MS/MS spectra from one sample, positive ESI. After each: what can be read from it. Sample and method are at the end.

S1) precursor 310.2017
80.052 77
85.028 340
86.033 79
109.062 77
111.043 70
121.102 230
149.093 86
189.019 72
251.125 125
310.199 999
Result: Ion formula C17H28NO4+; adduct and structure open. Likely class: Fatty Acyls. Confidence 0.97. Elutes at 185 s.
Annotated peaks: 310.199 = C17H28NO4+ precursor; 251.125 = C14H19O4+; 121.102 = C9H13+; 111.043 = C6H7O2+; 85.028 = C4H5O2+

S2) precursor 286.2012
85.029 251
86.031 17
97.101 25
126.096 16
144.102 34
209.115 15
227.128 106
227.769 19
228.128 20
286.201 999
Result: CAR 8:1, C15H27NO4, [M+H]+; acylcarnitine by its class-specific fragments. Double-bond position and branching are not determined. Elutes at 172 s.
Annotated peaks: 286.201 = C15H28NO4+ precursor; 227.128 = C12H19O4+; 209.115 = C12H17O3+; 144.102 = C7H14NO2+; 97.101 = C7H13+; 85.029 = C4H5O2+

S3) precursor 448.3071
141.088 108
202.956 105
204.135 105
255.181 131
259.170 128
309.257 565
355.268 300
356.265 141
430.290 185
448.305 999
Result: Ion formula C26H42NO5+; adduct and structure open. Confidence 0.90. Elutes at 216 s.
Annotated peaks: 448.305 = C26H42NO5+ precursor; 430.290 = C26H40NO4+; 309.257 = C23H33+; 259.170 = C17H23O2+

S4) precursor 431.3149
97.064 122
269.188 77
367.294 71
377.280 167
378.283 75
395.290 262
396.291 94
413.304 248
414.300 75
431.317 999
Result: Ion formula C27H43O4+; adduct and structure open. Confidence 0.99. Elutes at 262 s.
Annotated peaks: 431.317 = C27H43O4+ precursor; 413.304 = C27H41O3+; 395.290 = C27H39O2+; 377.280 = C27H37O+; 269.188 = C19H25O+; 97.064 = C6H9O+

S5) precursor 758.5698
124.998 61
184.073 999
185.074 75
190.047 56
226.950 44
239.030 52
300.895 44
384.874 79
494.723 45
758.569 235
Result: Level 3: PC 34:2 | C42H80NO8P | [M+H]+. Sum composition; the individual chains are not resolved. Elutes at 445 s.
Annotated peaks: 758.569 = C42H81NO8P+ precursor; 239.030 = C7H12O7P+; 190.047 = C3H13NO6P+; 184.073 = C5H15NO4P+; 124.998 = C2H6O4P+

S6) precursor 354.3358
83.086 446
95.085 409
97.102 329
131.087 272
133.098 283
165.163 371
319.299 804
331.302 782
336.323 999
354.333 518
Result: Ion formula C22H44NO2+; adduct and structure open. Confidence 0.97. Elutes at 317 s.
Annotated peaks: 354.333 = C22H44NO2+ precursor; 336.323 = C22H42NO+; 319.299 = C22H39O+; 165.163 = C12H21+; 97.102 = C7H13+; 95.085 = C7H11+; 83.086 = C6H11+

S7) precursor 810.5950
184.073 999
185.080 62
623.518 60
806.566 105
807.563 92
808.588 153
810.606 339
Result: Likely formula C46H84NO8P ([M+H]+, ion C46H85NO8P+). Likely class: Glycerophospholipids. Confidence 0.93. Elutes at 334 s.
Annotated peaks: 810.606 = C46H85NO8P+ precursor; 185.080 = C9H13O4+; 184.073 = C5H15NO4P+

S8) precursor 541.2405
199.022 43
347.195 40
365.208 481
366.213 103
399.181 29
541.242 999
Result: Likely formula C28H38O9 ([M+Na]+, ion C28H38NaO9+). Confidence 0.95. Elutes at 258 s.
Annotated peaks: 541.242 = C28H38NaO9+ precursor; 399.181 = C23H27O6+; 365.208 = C22H30NaO3+; 347.195 = C22H28NaO2+

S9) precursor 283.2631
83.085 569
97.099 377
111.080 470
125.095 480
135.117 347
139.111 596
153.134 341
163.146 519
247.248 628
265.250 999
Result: Ion formula C18H35O2+; adduct and structure open. Likely class: Fatty Acyls. Confidence 1.00. Elutes at 329 s.
Annotated peaks: 265.250 = C18H33O+; 139.111 = C9H15O+; 135.117 = C10H15+; 125.095 = C8H13O+; 111.080 = C7H11O+; 83.085 = C6H11+

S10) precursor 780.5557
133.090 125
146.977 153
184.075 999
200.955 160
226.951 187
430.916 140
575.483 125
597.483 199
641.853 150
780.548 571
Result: Ion formula C42H80NNaO8P+; adduct and structure open. Likely class: Glycerophospholipids. This ion alone may not settle the call. Confidence 0.94. Elutes at 447 s.
Annotated peaks: 780.548 = C42H80NNaO8P+ precursor; 200.955 = C4H3NaO6P+; 184.075 = C12H10NO+

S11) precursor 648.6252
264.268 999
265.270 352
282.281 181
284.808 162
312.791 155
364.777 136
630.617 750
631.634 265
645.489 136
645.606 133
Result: Fragments are those of a ceramide. Mass fits Cer 18:1;O2/24:1, C42H81NO3, as [M+H]+. Elutes at 391 s.
Annotated peaks: 630.617 = C42H80NO2+; 282.281 = C18H36NO+; 264.268 = C18H34N+

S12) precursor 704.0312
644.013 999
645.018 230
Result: Formula C18H20F3N3O21S ([M+H]+), rings plus double bonds: 9. No structure assigned. Elutes at 6 s.
Annotated peaks: 644.013 = C16H17F3N3O19S+

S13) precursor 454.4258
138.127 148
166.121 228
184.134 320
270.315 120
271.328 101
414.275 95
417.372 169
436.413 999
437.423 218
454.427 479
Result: Ion formula C28H56NO3+; adduct and structure open. Confidence 0.91. Elutes at 351 s.
Annotated peaks: 454.427 = C28H56NO3+ precursor; 436.413 = C28H54NO2+; 270.315 = C18H40N+; 184.134 = C10H18NO2+; 166.121 = C10H16NO+; 138.127 = C9H16N+

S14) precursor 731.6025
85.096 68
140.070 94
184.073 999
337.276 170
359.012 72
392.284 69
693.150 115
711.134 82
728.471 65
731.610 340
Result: SM 36:1;O2, C41H83N2O6P, [M+H]+; sphingomyelin by its class-specific fragments. Elutes at 349 s.
Annotated peaks: 731.610 = C41H84N2O6P+ precursor; 184.073 = C5H15NO4P+; 140.070 = C7H10NO2+

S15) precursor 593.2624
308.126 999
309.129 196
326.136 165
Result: Ion formula C34H38N2NaO6+; adduct and structure open. Confidence 0.96. Elutes at 234 s.

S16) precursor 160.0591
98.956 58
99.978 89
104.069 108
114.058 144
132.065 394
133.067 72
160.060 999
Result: Ion formula C6H10NO4+; adduct and structure open. May be an in-source fragment. Confidence 0.96. Elutes at 20 s.
Annotated peaks: 160.060 = C6H10NO4+ precursor; 132.065 = C5H10NO3+; 104.069 = C4H10NO2+

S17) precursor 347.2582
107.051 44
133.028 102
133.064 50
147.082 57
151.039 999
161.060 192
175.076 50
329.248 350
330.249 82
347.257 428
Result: C22H34O3, [M+H]+: Ginkgolic acid or an isomer (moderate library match). CCCCCCC=CCCCCCCCc1cccc(O)c1C(=O)O The spectrum does not place double bonds or branches. Belongs to Benzenoids > Benzene and substituted derivatives. Elutes at 279 s.
Annotated peaks: 347.257 = C22H35O3+ precursor; 329.248 = C22H33O2+; 175.076 = C11H11O2+; 161.060 = C10H9O2+; 151.039 = C8H7O3+; 133.064 = C9H9O+; 133.028 = C8H5O2+

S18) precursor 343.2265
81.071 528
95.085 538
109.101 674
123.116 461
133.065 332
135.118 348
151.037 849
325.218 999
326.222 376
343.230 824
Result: [M+H]+ of C22H30O3. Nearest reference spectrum 2-Hydroxy-6-[(8Z,11Z)-8,11,14-pentadecatrien-1-yl]benzoic acid, C=CCC=CCC=CCCCCCCCc1cccc(O)c1C(=O)O; the fit is partial, so an isomer is as likely. The spectrum does not place double bonds or branches. Compound class: Benzene and substituted derivatives. Elutes at 258 s.
Annotated peaks: 343.230 = C22H31O3+ precursor; 325.218 = C22H29O2+; 151.037 = C8H7O3+; 135.118 = C10H15+; 133.065 = C9H9O+; 123.116 = C9H15+; 109.101 = C8H13+; 95.085 = C7H11+; 81.071 = C6H9+

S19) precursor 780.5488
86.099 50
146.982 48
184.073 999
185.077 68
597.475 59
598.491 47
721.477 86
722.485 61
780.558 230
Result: Ion formula C42H80NNaO8P+; adduct and structure open. Likely class: Glycerophospholipids. This ion alone may not settle the call. Confidence 0.98. Elutes at 291 s.
Annotated peaks: 780.558 = C42H80NNaO8P+ precursor; 721.477 = C39H71NaO8P+

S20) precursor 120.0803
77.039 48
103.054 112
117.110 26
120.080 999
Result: Ion formula C8H10N+; adduct and structure open. Confidence 0.98. Elutes at 35 s.
Annotated peaks: 120.080 = C8H10N+ precursor; 103.054 = C8H7+; 77.039 = C6H5+

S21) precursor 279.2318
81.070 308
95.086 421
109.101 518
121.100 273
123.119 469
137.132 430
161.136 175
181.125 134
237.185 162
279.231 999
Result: Ion formula C18H31O2+; adduct and structure open. Confidence 1.00. Elutes at 301 s.
Annotated peaks: 279.231 = C18H31O2+ precursor; 237.185 = C15H25O2+; 137.132 = C10H17+; 121.100 = C9H13+; 109.101 = C8H13+; 95.086 = C7H11+; 81.070 = C6H9+

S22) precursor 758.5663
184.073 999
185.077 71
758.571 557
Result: Fragments are those of a phosphatidylcholine. Mass fits PC 34:2, C42H80NO8P, as [M+H]+. Elutes at 351 s.
Annotated peaks: 758.571 = C42H81NO8P+ precursor; 184.073 = C5H15NO4P+

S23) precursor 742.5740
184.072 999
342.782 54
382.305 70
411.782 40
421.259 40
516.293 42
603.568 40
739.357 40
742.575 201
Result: Level 3: PC O-34:3 | C42H80NO7P | [M+H]+. Elutes at 338 s.
Annotated peaks: 742.575 = C42H81NO7P+ precursor; 603.568 = C40H75O3+; 382.305 = C19H45NO4P+; 184.072 = C5H15NO4P+

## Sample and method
Species: Homo sapiens
Instrument: maXis
Dataset: DrugMetabolism
Tags: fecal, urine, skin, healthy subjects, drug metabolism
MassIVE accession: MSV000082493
